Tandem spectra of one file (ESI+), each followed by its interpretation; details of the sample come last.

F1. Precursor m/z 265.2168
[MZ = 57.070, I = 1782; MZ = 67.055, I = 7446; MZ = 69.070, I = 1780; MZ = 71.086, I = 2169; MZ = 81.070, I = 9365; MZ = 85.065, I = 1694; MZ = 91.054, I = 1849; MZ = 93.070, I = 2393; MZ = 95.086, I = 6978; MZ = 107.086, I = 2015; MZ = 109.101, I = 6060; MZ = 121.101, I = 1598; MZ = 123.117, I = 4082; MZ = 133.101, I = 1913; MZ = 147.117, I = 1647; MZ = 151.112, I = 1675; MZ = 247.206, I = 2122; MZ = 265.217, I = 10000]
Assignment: Assigned ions: 109.101 C8H13+, 95.086 C7H11+, 81.070 C6H9+, 67.055 C5H7+. The ion is C17H29O2+. Estimated probability 1.00. RT 10.7 min.

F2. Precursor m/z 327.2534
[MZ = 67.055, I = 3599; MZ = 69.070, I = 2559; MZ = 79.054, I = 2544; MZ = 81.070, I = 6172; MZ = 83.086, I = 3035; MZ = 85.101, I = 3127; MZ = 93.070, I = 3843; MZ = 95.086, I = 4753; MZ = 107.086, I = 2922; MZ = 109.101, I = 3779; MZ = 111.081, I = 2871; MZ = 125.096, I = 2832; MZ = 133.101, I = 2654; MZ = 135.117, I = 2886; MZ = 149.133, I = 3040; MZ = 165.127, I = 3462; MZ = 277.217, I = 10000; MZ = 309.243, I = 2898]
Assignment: Main product ions: 277.217 C18H29O2+, 81.070 C6H9+. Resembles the [M+H-H2O]+ spectrum of FA 18:1;O methyl ester (m/z 295.2632); the precursor differs by +O2. Ion formula C19H35O4+. Likely change: two more oxygens. Treat the relationship as a lead only. RT 10.5 min.

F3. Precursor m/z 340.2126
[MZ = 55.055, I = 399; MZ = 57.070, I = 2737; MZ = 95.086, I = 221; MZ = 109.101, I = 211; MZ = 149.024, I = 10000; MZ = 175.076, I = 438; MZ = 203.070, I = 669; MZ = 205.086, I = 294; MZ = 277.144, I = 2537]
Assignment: Fragments: 277.144 C16H21O4+, 149.024 C8H5O3+, 57.070 C4H9+. Likely formula C18H26O5 ([M+NH4]+, ion C18H30NO5+). Class: Benzene and substituted derivatives. Estimated probability 0.96. RT 10.8 min.

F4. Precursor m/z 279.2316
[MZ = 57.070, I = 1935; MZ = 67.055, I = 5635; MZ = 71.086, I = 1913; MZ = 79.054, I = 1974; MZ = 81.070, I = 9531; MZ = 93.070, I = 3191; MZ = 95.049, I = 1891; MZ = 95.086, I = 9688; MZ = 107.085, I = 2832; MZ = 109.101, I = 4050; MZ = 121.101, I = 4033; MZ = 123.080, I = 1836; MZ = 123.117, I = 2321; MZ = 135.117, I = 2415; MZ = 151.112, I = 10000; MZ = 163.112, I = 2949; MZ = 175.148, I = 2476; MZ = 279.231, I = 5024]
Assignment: The ion is C18H31O2+. Class: Fatty Acyls. Estimated probability 1.00. RT 10.7 min.

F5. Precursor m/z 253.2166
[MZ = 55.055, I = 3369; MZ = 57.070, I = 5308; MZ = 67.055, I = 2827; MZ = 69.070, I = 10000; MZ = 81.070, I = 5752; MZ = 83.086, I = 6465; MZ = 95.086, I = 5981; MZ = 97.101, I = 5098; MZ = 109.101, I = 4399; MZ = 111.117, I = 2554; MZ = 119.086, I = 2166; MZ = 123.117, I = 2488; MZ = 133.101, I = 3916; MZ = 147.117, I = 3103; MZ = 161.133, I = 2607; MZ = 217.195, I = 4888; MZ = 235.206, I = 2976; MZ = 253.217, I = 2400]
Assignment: Main product ions: 95.086 C7H11+, 83.086 C6H11+, 81.070 C6H9+, 69.070 C5H9+. The ion is C16H29O2+. Class: Fatty Acyls. Estimated probability 1.00. RT 10.7 min.

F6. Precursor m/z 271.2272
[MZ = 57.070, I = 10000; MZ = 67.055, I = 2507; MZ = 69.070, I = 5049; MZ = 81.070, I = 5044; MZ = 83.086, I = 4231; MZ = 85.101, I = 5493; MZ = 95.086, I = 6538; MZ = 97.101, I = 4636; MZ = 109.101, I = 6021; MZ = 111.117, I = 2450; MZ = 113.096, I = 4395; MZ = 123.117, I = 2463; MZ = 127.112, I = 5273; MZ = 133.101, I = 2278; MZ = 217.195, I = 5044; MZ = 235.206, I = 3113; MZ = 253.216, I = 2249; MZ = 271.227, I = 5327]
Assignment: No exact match. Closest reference: FA 16:1 ([M+H]+ 255.2319), shifted by +15.9949 (+O). Formula C16H30O3, [M+H]+. The formula is firmer than the structure. RT 10.7 min.

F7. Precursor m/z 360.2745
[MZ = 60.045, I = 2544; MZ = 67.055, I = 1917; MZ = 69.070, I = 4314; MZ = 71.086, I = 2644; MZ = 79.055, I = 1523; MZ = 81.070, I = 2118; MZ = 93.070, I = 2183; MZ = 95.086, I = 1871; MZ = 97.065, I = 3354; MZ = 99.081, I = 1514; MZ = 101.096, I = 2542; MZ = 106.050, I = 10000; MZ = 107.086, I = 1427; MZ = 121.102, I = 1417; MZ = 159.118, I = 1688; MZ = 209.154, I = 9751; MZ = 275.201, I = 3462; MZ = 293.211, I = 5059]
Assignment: Main product ions: 293.211 C18H29O3+, 275.201 C18H27O2+, 106.050 C3H8NO3+, 97.065 C6H9O+, 71.086 C5H11+, 69.070 C5H9+. Likely formula C19H37NO5 ([M+H]+, ion C19H38NO5+). Estimated probability 0.73. RT 10.7 min.

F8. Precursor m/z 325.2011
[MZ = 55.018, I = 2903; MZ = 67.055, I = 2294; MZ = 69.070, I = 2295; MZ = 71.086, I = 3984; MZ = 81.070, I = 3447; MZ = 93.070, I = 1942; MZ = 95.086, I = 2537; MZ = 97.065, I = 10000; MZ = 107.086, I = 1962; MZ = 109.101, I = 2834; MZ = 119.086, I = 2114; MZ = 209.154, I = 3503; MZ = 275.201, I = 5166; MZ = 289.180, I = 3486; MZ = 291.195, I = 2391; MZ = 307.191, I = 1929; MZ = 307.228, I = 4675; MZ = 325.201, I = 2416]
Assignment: The ion is C18H29O5+. Estimated probability 1.00. RT 10.7 min.

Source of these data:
Source given for the study: 818|Bacteroides thetaiotaomicron
MS platform: Q Exactive
Study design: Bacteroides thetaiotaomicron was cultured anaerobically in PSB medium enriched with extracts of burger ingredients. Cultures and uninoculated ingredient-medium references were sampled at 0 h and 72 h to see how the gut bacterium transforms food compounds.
Time: 0 h
Medium: PSB
Method: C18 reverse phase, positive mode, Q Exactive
Extract: C18 SPE, methanol-water (1:1)
Treatment: Tomato extract
Project: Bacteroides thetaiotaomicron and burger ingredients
